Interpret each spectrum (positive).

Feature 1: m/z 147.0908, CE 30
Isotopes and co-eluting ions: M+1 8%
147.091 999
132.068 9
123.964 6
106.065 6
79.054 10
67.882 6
The ion is C9H11N2+. Retention 11.8 min.

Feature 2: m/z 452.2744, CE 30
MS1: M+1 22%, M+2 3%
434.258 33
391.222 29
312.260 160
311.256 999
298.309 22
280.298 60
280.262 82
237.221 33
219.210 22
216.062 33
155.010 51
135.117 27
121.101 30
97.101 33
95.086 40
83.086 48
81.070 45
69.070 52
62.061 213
Fragments are those of a lysophosphatidylethanolamine. Mass fits LPE 16:1, C21H42NO7P, as [M+H]+. Retention 11.8 min.

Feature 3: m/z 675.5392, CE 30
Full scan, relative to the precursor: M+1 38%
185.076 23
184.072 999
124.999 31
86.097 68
Lipid: SM 32:1;O2 (C37H75N2O6P, [M+H]+). Retention 11.8 min.

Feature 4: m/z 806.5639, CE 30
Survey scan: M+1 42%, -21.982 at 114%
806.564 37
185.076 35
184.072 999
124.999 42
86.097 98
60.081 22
[M+H]+ of PC 38:6, C46H80NO8P. Retention 11.9 min.

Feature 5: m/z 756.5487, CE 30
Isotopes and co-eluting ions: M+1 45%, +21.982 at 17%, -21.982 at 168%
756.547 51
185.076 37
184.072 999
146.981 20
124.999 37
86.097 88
Likely formula C42H78NO8P ([M+H]+, ion C42H79NO8P+). Retention 11.8 min.

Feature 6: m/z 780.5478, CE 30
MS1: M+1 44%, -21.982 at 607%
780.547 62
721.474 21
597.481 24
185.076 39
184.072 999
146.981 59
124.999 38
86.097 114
The ion is C42H80NNaO8P+. Class: Glycerophospholipids. This ion alone may not settle the call. Retention 11.9 min.

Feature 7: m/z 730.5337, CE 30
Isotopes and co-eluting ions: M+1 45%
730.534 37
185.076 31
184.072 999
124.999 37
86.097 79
phosphatidylcholine; PC 32:2; C40H76NO8P; [M+H]+. Retention 11.8 min.

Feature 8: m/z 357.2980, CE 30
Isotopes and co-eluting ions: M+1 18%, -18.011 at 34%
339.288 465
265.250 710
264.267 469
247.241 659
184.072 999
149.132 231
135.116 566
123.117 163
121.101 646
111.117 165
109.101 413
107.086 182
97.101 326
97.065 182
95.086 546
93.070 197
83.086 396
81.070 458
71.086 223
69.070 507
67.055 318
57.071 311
C21H41O4+ fits the precursor and fragments; [M+H]+ of C21H40O4. Structure not assigned. Retention 11.9 min.

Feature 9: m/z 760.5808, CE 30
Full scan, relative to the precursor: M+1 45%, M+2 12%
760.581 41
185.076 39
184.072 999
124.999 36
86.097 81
PC 34:1, C42H82NO8P, [M+H]+; phosphatidylcholine by its class-specific fragments. Only the total of carbons and double bonds is known. Retention 11.9 min.

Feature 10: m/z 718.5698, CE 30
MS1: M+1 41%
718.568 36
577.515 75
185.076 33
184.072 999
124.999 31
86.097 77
Lipid: PC O-32:1 (C40H80NO7P, [M+H]+). Retention 11.9 min.

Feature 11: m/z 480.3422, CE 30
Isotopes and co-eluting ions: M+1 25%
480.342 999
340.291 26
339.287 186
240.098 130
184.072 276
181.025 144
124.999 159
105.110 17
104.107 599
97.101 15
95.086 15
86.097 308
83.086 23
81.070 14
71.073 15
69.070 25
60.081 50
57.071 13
Likely formula C24H50NO6P ([M+H]+, ion C24H51NO6P+). Class: Glycerophospholipids. Retention 11.8 min.

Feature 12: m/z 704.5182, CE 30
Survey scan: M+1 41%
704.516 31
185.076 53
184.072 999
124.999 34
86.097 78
Lipid: PC 30:1 (C38H74NO8P, [M+H]+). Retention 11.8 min.

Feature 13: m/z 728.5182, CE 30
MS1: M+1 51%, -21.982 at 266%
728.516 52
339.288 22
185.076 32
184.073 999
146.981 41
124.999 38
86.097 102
[M+H]+ of PC 32:3, C40H74NO8P. Retention 11.9 min.

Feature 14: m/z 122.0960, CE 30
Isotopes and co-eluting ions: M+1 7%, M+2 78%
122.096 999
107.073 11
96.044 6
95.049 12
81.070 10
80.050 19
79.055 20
The ion is C8H12N+. Retention 11.9 min.

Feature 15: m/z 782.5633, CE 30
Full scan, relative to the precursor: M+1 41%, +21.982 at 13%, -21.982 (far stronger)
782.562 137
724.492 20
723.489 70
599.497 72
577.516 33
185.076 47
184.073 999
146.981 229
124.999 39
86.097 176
The ion is C42H82NNaO8P+. Class: Glycerophospholipids. Retention 11.9 min.

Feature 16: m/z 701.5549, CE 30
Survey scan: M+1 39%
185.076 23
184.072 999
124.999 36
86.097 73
Fragments are those of a sphingomyelin. Mass fits SM 34:2;O2, C39H77N2O6P, as [M+H]+. Retention 11.8 min.

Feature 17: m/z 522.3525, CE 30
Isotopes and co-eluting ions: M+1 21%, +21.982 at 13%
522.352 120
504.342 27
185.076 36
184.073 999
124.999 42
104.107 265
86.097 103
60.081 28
Level 3: LPC 18:1 | C26H52NO7P | [M+H]+. Retention 11.8 min.

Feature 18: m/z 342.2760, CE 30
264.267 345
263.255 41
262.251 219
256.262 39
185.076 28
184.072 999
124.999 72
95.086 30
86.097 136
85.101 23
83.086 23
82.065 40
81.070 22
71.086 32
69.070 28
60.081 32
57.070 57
Unassigned. Retention 11.8 min.

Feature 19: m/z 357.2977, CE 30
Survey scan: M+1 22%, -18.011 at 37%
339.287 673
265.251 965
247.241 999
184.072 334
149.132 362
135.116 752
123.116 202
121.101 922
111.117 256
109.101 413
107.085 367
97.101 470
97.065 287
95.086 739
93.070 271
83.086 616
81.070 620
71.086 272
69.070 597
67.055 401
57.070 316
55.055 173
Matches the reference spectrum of MG 18:1: C21H40O4, ion [M+H]+. Retention 11.8 min.

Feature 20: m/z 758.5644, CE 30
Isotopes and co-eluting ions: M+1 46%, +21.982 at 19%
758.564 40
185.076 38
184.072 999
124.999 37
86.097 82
PC 34:2, C42H80NO8P, [M+H]+; phosphatidylcholine by its class-specific fragments. Retention 11.8 min.

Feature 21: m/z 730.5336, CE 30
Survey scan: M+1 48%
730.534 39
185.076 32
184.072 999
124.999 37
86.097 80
Level 3: PC 32:2 | C40H76NO8P | [M+H]+. Retention 11.9 min.

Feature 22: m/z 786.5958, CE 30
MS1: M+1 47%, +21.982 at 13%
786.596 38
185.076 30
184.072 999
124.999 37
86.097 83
Fragments are those of a phosphatidylcholine. Mass fits PC 36:2, C44H84NO8P, as [M+H]+. Sum composition; the individual chains are not resolved. Retention 11.9 min.

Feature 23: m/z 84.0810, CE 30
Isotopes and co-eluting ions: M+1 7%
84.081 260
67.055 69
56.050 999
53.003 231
The ion is C5H10N+. Retention 11.9 min.
Candidates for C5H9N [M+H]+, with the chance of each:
  Pentanenitrile, CCCCC#N: 31%
  2-methyl-3-methylideneazetidine, C=C1CNC1C: 4%
  something else: 65%

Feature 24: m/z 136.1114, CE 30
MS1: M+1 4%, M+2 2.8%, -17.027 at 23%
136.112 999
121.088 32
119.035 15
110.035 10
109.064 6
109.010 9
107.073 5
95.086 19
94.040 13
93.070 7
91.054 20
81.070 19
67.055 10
The ion is C9H14N+. Retention 11.8 min.

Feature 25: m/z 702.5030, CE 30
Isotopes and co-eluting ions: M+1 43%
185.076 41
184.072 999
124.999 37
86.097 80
Lipid: PC 30:2 (C38H72NO8P, [M+H]+). Retention 11.9 min.

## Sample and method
Organism: Homo sapiens
Genotype: SIRT3 knockdown (shSIRT3)
Time: 72 h pyruvate deprivation
Strain: RKO
Method: positive mode, HSS T3 reversed phase
Material: colorectal cancer cells
Treatment: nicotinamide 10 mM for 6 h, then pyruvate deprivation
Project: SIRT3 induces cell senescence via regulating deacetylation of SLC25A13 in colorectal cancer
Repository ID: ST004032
